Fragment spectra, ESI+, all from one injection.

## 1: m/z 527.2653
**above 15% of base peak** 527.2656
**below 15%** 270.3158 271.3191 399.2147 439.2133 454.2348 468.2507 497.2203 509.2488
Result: Not annotated. It comes off at 10.1 min.

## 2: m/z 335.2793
**above 15% of base peak** 85.1013 [C6H13+] 89.0598 133.0860 195.1228 [C8H19O5+]
**below 15%** 83.0857 107.0704 [C4H11O3+] 151.0967 [C6H15O4+] 177.1122 261.1849 335.2820 [C18H39O5+ (precursor)]
Result: Composition C18H39O5+; not identified further. Likely class: Organooxygen compounds. It comes off at 10.5 min.

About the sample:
Source given for the study: environmental samples
Acquired on: Q Exactive
Study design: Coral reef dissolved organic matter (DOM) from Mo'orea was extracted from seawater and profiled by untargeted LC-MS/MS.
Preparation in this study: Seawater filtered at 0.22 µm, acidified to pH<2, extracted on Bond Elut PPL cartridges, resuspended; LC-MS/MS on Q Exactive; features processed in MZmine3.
Setting: coral reef, Mo'orea
Material: seawater DOM (PPL extract)
Method: Q Exactive LC-MS/MS, PPL extract
Title: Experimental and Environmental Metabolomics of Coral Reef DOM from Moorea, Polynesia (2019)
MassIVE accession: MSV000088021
